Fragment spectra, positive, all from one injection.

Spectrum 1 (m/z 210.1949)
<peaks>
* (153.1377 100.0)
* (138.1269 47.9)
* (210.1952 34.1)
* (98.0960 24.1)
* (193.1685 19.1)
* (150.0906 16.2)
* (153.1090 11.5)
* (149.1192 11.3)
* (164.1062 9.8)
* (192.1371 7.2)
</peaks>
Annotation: Ion C12H24N3+, likely [M+H]+ of C12H23N3; structure open. Observed at 17.8 min.
Peak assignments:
  98.0960 C6H12N+ (loss of C6H12N2)
  138.1269 C9H16N+ (loss of C3H8N2)
  149.1192 C10H15N+•
  153.1377 C9H17N2+ (loss of C3H7N)
  193.1685 C12H21N2+ (loss of NH3)
  210.1952 C12H24N3+ precursor

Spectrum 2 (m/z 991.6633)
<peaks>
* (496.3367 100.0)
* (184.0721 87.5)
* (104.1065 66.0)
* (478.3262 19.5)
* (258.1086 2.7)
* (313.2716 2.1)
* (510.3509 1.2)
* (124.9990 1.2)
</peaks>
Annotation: Composition C48H101N2O14P2+; not identified further. Class: Glycerophospholipids. Observed at 18.5 min.
Peak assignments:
  104.1065 C5H14NO+
  184.0721 C5H15NO4P+
  478.3262 C24H49NO6P+
  496.3367 C24H51NO7P+

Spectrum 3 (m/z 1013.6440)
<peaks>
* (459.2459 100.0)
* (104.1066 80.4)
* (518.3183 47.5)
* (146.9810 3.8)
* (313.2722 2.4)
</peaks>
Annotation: Composition C48H100N2NaO14P2+; not identified further. Class: Glycerophospholipids. Observed at 18.5 min.
Peak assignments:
  104.1066 C5H14NO+
  518.3183 C24H50NNaO7P+

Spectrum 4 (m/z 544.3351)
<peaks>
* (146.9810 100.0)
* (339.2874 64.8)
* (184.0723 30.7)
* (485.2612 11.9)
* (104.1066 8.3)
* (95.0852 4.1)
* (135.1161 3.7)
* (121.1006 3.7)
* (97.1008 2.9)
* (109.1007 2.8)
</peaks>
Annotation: Composition C26H52NNaO7P+; not identified further. Class: Glycerophospholipids. Observed at 18.7 min.
Peak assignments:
  95.0852 C7H11+
  104.1066 C5H14NO+
  146.9810 C2H5NaO4P+
  339.2874 C21H39O3+
  485.2612 C23H43NaO7P+ (loss of C3H9N)

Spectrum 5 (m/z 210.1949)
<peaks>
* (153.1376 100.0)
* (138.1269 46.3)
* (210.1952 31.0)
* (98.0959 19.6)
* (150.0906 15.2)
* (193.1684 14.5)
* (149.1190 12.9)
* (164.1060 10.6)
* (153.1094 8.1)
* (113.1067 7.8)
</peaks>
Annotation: Ion C12H24N3+, likely [M+H]+ of C12H23N3; structure open. Observed at 19.0 min.
Peak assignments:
  98.0959 C6H12N+ (loss of C6H12N2)
  113.1067 C6H13N2+ (loss of C6H11N)
  138.1269 C9H16N+ (loss of C3H8N2)
  149.1190 C10H15N+•
  153.1376 C9H17N2+ (loss of C3H7N)
  193.1684 C12H21N2+ (loss of NH3)
  210.1952 C12H24N3+ precursor

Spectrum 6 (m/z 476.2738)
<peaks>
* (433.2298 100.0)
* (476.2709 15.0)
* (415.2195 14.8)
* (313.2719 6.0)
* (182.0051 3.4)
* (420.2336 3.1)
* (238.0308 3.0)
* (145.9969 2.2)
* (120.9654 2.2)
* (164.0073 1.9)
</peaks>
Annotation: LPE 16:0, C21H44NO7P, [M+Na]+ (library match). Observed at 19.0 min.
Peak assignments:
  145.9969 C2H6NNaO3P+
  164.0073 C2H8NNaO4P+
  313.2719 C19H37O3+ (loss of C2H7NNaO4P)
  415.2195 C19H37NaO6P+ (loss of C2H7NO)
  433.2298 C19H39NaO7P+ (loss of C2H5N)
  476.2709 C21H44NNaO7P+ precursor

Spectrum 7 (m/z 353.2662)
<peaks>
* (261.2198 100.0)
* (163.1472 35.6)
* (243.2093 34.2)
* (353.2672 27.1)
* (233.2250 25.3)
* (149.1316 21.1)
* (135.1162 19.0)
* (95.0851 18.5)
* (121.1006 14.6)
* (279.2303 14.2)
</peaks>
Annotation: Ion C21H37O4+, likely [M+H]+ of C21H36O4; structure open. Class: Fatty Acyls. Observed at 19.1 min.
Peak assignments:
  95.0851 C7H11+
  121.1006 C9H13+
  135.1162 C10H15+
  149.1316 C11H17+
  163.1472 C12H19+ (loss of C9H18O4)
  233.2250 C17H29+ (loss of C4H8O4)
  243.2093 C18H27+ (loss of C3H10O4)
  261.2198 C18H29O+ (loss of C3H8O3)
  279.2303 C18H31O2+ (loss of C3H6O2)
  353.2672 C21H37O4+ precursor

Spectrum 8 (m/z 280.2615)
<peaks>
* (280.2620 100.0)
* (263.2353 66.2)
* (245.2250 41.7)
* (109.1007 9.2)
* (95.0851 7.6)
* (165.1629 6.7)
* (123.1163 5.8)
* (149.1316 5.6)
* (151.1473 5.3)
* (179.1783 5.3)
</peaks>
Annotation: Composition C18H34NO+; not identified further. Class: Fatty Acyls. Observed at 19.4 min.
Peak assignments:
  95.0851 C7H11+ (loss of C11H23NO)
  109.1007 C8H13+ (loss of C10H21NO)
  123.1163 C9H15+ (loss of C9H19NO)
  149.1316 C11H17+ (loss of C7H17NO)
  151.1473 C11H19+ (loss of C7H15NO)
  165.1629 C12H21+ (loss of C6H13NO)
  179.1783 C13H23+ (loss of C5H11NO)
  245.2250 C18H29+ (loss of H2O + NH3)
  263.2353 C18H31O+ (loss of NH3)
  280.2620 C18H34NO+ precursor

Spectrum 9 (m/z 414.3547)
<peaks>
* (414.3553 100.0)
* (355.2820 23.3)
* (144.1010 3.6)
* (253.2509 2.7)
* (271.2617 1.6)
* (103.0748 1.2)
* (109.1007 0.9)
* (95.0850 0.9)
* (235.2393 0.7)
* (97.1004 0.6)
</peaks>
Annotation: Composition C24H48NO4+; not identified further. Class: Fatty Acyls. Observed at 20.0 min.
Peak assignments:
  103.0748 C5H11O2+
  144.1010 C7H14NO2+
  253.2509 C17H33O+ (loss of C7H15NO3)
  271.2617 C17H35O2+ (loss of C7H13NO2)
  355.2820 C21H39O4+ (loss of C3H9N)
  414.3553 C24H48NO4+ precursor

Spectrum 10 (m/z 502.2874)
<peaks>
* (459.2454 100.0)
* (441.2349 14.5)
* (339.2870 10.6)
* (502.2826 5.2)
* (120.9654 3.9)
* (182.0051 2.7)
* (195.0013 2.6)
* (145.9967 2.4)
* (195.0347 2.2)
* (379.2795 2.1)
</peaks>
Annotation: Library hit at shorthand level: LPE 18:1 | C23H46NO7P | [M+Na]+. Observed at 20.0 min.
Peak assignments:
  145.9967 C2H6NNaO3P+
  195.0013 C3H9NaO6P+
  339.2870 C21H39O3+ (loss of C2H7NNaO4P)
  379.2795 C21H40NaO4+ (loss of C2H6NO3P)
  441.2349 C21H39NaO6P+ (loss of C2H7NO)
  459.2454 C21H41NaO7P+ (loss of C2H5N)
  502.2826 C23H46NNaO7P+ precursor

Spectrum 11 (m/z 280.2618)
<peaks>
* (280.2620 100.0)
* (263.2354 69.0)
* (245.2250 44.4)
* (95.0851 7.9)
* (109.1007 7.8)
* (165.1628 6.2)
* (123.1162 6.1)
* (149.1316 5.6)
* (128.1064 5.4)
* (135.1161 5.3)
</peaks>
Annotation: Composition C18H34NO+; not identified further. Observed at 20.5 min.
Peak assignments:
  95.0851 C7H11+ (loss of C11H23NO)
  109.1007 C8H13+ (loss of C10H21NO)
  123.1162 C9H15+ (loss of C9H19NO)
  128.1064 C7H14NO+ (loss of C11H20)
  135.1161 C10H15+ (loss of C8H19NO)
  149.1316 C11H17+ (loss of C7H17NO)
  165.1628 C12H21+ (loss of C6H13NO)
  245.2250 C18H29+ (loss of H2O + NH3)
  263.2354 C18H31O+ (loss of NH3)
  280.2620 C18H34NO+ precursor

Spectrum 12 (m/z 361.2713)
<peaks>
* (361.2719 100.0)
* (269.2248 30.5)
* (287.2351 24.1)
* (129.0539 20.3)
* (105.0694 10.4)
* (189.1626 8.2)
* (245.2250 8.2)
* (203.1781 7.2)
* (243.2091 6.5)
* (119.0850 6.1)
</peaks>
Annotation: Composition C23H37O3+; not identified further. Observed at 20.8 min.
Peak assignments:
  105.0694 C8H9+
  119.0850 C9H11+
  129.0539 C6H9O3+
  189.1626 C14H21+ (loss of C9H16O3)
  203.1781 C15H23+ (loss of C8H14O3)
  243.2091 C18H27+ (loss of C5H10O3)
  245.2250 C18H29+ (loss of C5H8O3)
  269.2248 C20H29+ (loss of C3H8O3)
  287.2351 C20H31O+ (loss of C3H6O2)
  361.2719 C23H37O3+ precursor

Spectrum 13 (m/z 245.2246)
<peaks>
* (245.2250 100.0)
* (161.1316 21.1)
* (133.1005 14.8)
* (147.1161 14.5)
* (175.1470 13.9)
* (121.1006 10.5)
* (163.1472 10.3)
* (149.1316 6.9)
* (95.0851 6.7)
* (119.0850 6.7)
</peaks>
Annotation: Composition C18H29+; not identified further. Observed at 21.1 min.
Peak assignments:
  95.0851 C7H11+ (loss of C11H18)
  119.0850 C9H11+ (loss of C9H18)
  121.1006 C9H13+ (loss of C9H16)
  133.1005 C10H13+ (loss of C8H16)
  147.1161 C11H15+ (loss of C7H14)
  149.1316 C11H17+ (loss of C7H12)
  161.1316 C12H17+ (loss of C6H12)
  163.1472 C12H19+ (loss of C6H10)
  175.1470 C13H19+ (loss of C5H10)
  245.2250 C18H29+ precursor

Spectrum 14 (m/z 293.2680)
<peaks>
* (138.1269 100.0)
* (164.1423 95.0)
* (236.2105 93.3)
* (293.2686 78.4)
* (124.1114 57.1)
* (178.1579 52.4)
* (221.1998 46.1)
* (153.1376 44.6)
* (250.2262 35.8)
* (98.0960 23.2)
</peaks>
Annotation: Ion C17H33N4+, likely [M+H]+ of C17H32N4; structure open. Observed at 21.5 min.
Peak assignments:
  98.0960 C6H12N+ (loss of C11H21N3)
  124.1114 C8H14N+ (loss of C9H19N3)
  138.1269 C9H16N+ (loss of C8H17N3)
  153.1376 C9H17N2+ (loss of C8H16N2)
  164.1423 C11H18N+ (loss of C6H15N3)
  178.1579 C12H20N+ (loss of C5H13N3)
  221.1998 C14H25N2+ (loss of C3H8N2)
  236.2105 C14H26N3+ (loss of C3H7N)
  250.2262 C15H28N3+ (loss of C2H5N)
  293.2686 C17H33N4+ precursor

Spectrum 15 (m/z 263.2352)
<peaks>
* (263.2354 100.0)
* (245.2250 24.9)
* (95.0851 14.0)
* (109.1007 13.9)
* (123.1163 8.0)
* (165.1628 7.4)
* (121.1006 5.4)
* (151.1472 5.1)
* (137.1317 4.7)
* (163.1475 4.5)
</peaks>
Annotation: Composition C18H31O+; not identified further. Class: Fatty Acyls. Observed at 21.7 min.
Peak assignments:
  95.0851 C7H11+ (loss of C11H20O)
  109.1007 C8H13+ (loss of C10H18O)
  121.1006 C9H13+ (loss of C9H18O)
  123.1163 C9H15+ (loss of C9H16O)
  137.1317 C10H17+ (loss of C8H14O)
  151.1472 C11H19+ (loss of C7H12O)
  163.1475 C12H19+ (loss of C6H12O)
  165.1628 C12H21+ (loss of C6H10O)
  245.2250 C18H29+ (loss of H2O)
  263.2354 C18H31O+ precursor

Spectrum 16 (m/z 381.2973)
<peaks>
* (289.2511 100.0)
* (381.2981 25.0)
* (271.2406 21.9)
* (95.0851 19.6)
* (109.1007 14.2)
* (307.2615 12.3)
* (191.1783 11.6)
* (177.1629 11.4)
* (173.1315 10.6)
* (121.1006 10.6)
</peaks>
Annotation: Ion C23H41O4+, likely [M+H]+ of C23H40O4; structure open. Observed at 22.7 min.
Peak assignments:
  95.0851 C7H11+
  109.1007 C8H13+
  121.1006 C9H13+
  173.1315 C13H17+
  177.1629 C13H21+
  191.1783 C14H23+ (loss of C9H18O4)
  271.2406 C20H31+ (loss of C3H10O4)
  289.2511 C20H33O+ (loss of C3H8O3)
  307.2615 C20H35O2+ (loss of C3H6O2)
  381.2981 C23H41O4+ precursor

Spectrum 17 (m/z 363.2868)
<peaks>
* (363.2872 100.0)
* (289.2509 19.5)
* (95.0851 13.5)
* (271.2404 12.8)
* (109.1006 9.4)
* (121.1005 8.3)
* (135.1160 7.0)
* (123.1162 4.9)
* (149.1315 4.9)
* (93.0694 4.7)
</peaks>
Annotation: Composition C23H39O3+; not identified further. Observed at 22.8 min.
Peak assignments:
  93.0694 C7H9+
  95.0851 C7H11+
  109.1006 C8H13+
  121.1005 C9H13+
  123.1162 C9H15+
  135.1160 C10H15+
  149.1315 C11H17+
  271.2404 C20H31+ (loss of C3H8O3)
  289.2509 C20H33O+ (loss of C3H6O2)
  363.2872 C23H39O3+ precursor

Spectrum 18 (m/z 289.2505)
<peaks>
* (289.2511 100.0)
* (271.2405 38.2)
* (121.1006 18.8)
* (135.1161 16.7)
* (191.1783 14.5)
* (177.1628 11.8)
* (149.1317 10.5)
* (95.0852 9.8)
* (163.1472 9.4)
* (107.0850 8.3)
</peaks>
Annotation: Composition C20H33O+; not identified further. Observed at 22.8 min.
Peak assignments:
  95.0852 C7H11+ (loss of C13H22O)
  107.0850 C8H11+ (loss of C12H22O)
  121.1006 C9H13+ (loss of C11H20O)
  135.1161 C10H15+ (loss of C10H18O)
  149.1317 C11H17+ (loss of C9H16O)
  163.1472 C12H19+ (loss of C8H14O)
  177.1628 C13H21+ (loss of C7H12O)
  191.1783 C14H23+ (loss of C6H10O)
  271.2405 C20H31+ (loss of H2O)
  289.2511 C20H33O+ precursor

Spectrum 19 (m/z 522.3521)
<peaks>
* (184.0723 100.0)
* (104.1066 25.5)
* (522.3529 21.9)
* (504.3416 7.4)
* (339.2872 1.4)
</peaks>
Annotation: Composition C26H53NO7P+; not identified further. Observed at 23.0 min.
Peak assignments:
  104.1066 C5H14NO+
  184.0723 C5H15NO4P+
  504.3416 C26H51NO6P+ (loss of H2O)
  522.3529 C26H53NO7P+ precursor

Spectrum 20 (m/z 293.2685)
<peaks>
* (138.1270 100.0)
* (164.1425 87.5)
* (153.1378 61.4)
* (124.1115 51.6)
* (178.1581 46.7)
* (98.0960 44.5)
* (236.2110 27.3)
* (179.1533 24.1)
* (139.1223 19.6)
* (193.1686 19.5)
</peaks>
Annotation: Ion C17H33N4+, likely [M+H]+ of C17H32N4; structure open. Observed at 23.1 min.
Peak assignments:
  98.0960 C6H12N+ (loss of C11H21N3)
  124.1115 C8H14N+ (loss of C9H19N3)
  138.1270 C9H16N+ (loss of C8H17N3)
  139.1223 C8H15N2+ (loss of C9H18N2)
  153.1378 C9H17N2+ (loss of C8H16N2)
  164.1425 C11H18N+ (loss of C6H15N3)
  178.1581 C12H20N+ (loss of C5H13N3)
  179.1533 C11H19N2+ (loss of C6H14N2)
  193.1686 C12H21N2+ (loss of C5H12N2)
  236.2110 C14H26N3+ (loss of C3H7N)

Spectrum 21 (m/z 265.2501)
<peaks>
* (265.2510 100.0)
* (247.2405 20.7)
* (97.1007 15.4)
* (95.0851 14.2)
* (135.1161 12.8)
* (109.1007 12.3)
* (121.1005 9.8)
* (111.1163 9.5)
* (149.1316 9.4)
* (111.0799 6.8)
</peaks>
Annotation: Composition C18H33O+; not identified further. Observed at 23.6 min.
Peak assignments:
  95.0851 C7H11+ (loss of C11H22O)
  97.1007 C7H13+ (loss of C11H20O)
  109.1007 C8H13+ (loss of C10H20O)
  111.0799 C7H11O+ (loss of C11H22)
  111.1163 C8H15+ (loss of C10H18O)
  121.1005 C9H13+ (loss of C9H20O)
  135.1161 C10H15+ (loss of C8H18O)
  149.1316 C11H17+ (loss of C7H16O)
  247.2405 C18H31+ (loss of H2O)
  265.2510 C18H33O+ precursor

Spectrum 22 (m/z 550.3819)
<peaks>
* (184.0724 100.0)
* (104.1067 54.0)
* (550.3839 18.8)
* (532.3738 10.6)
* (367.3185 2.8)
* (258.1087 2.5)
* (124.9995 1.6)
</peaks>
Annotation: Fragments are those of a lysophosphatidylcholine. Mass fits LPC 20:1, C28H56NO7P, as [M+H]+. Observed at 23.9 min.
Peak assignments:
  104.1067 C5H14NO+
  184.0724 C5H15NO4P+
  532.3738 C28H55NO6P+ (loss of H2O)
  550.3839 C28H57NO7P+ precursor

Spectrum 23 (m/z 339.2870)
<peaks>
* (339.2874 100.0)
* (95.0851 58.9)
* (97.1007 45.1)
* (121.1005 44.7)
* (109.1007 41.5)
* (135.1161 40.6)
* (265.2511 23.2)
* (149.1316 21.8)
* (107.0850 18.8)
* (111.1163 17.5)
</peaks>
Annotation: Composition C21H39O3+; not identified further. Observed at 24.3 min.
Peak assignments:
  95.0851 C7H11+
  97.1007 C7H13+
  107.0850 C8H11+
  109.1007 C8H13+
  111.1163 C8H15+
  121.1005 C9H13+
  135.1161 C10H15+
  149.1316 C11H17+ (loss of C10H22O3)
  265.2511 C18H33O+ (loss of C3H6O2)
  339.2874 C21H39O3+ precursor

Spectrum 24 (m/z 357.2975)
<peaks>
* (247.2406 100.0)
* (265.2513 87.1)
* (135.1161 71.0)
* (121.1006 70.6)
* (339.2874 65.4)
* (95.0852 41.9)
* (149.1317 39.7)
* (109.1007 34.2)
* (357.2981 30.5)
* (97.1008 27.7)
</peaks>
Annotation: Lipid MG 18:1 (C21H40O4, [M+H]+), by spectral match. Observed at 24.3 min.
Peak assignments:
  95.0852 C7H11+
  97.1008 C7H13+
  109.1007 C8H13+
  121.1006 C9H13+
  135.1161 C10H15+
  149.1317 C11H17+
  247.2406 C18H31+ (loss of C3H10O4)
  265.2513 C18H33O+ (loss of C3H8O3)
  339.2874 C21H39O3+ (loss of H2O)
  357.2981 C21H41O4+ precursor

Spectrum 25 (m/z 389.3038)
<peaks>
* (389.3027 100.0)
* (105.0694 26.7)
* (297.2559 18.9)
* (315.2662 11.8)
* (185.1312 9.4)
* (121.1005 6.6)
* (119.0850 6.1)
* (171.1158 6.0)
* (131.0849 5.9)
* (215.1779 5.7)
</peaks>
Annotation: Composition C25H41O3+; not identified further. Observed at 24.4 min.
Peak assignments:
  105.0694 C8H9+
  119.0850 C9H11+
  121.1005 C9H13+
  131.0849 C10H11+
  171.1158 C13H15+
  185.1312 C14H17+
  215.1779 C16H23+ (loss of C9H18O3)
  297.2559 C22H33+ (loss of C3H8O3)
  315.2662 C22H35O+ (loss of C3H6O2)
  389.3027 C25H41O3+ precursor

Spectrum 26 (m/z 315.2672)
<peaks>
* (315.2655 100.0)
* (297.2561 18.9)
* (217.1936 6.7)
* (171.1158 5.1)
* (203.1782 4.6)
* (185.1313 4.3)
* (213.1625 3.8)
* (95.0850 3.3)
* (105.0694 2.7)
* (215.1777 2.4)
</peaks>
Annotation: Composition C22H35O+; not identified further. Observed at 24.4 min.
Peak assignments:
  95.0850 C7H11+
  105.0694 C8H9+
  171.1158 C13H15+ (loss of C9H20O)
  185.1313 C14H17+ (loss of C8H18O)
  203.1782 C15H23+ (loss of C7H12O)
  213.1625 C16H21+ (loss of C6H14O)
  215.1777 C16H23+ (loss of C6H12O)
  217.1936 C16H25+ (loss of C6H10O)
  297.2561 C22H33+ (loss of H2O)
  315.2655 C22H35O+ precursor

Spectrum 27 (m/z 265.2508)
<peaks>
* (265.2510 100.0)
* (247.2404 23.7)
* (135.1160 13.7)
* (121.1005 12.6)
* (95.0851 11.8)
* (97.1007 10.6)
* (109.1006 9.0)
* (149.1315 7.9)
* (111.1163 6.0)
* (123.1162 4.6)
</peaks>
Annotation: Composition C18H33O+; not identified further. Class: Fatty Acyls. Observed at 24.7 min.
Peak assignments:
  95.0851 C7H11+ (loss of C11H22O)
  97.1007 C7H13+ (loss of C11H20O)
  109.1006 C8H13+ (loss of C10H20O)
  111.1163 C8H15+ (loss of C10H18O)
  121.1005 C9H13+ (loss of C9H20O)
  123.1162 C9H15+ (loss of C9H18O)
  135.1160 C10H15+ (loss of C8H18O)
  149.1315 C11H17+ (loss of C7H16O)
  247.2404 C18H31+ (loss of H2O)
  265.2510 C18H33O+ precursor

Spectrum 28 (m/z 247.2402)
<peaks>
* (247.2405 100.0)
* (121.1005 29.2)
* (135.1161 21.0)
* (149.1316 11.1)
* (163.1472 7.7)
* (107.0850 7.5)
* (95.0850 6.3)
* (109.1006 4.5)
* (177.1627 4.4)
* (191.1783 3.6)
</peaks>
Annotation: Composition C18H31+; not identified further. Observed at 25.2 min.
Peak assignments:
  95.0850 C7H11+ (loss of C11H20)
  107.0850 C8H11+ (loss of C10H20)
  109.1006 C8H13+ (loss of C10H18)
  121.1005 C9H13+ (loss of C9H18)
  135.1161 C10H15+ (loss of C8H16)
  149.1316 C11H17+ (loss of C7H14)
  163.1472 C12H19+ (loss of C6H12)
  177.1627 C13H21+ (loss of C5H10)
  191.1783 C14H23+ (loss of C4H8)
  247.2405 C18H31+ precursor

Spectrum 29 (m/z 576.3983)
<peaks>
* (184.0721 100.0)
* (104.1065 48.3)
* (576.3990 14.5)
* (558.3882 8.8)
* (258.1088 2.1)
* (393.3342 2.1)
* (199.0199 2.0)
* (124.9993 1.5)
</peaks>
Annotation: Lipid: LPC 22:2 (C30H58NO7P, [M+H]+). Observed at 25.4 min.
Peak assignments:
  104.1065 C5H14NO+
  184.0721 C5H15NO4P+
  558.3882 C30H57NO6P+ (loss of H2O)
  576.3990 C30H59NO7P+ precursor

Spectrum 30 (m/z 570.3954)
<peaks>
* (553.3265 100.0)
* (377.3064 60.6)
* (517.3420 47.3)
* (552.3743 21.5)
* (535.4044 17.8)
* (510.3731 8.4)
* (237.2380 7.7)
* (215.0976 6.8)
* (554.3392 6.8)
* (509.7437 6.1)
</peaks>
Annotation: No annotation. Observed at 25.5 min.

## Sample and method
Species: Mus musculus
Preparation in this study: Modified Folch chloroform-methanol-water extraction; lipid layer in methanol; nanoUPLC HSS T3 column, 90 min gradient; Velos Orbitrap, HCD and CID, positive mode.
Sample: material: lung; strain: C57BL/6J; method: LC-MS/MS lipidomics, HSS T3 column, Velos Orbitrap, positive mode
Project: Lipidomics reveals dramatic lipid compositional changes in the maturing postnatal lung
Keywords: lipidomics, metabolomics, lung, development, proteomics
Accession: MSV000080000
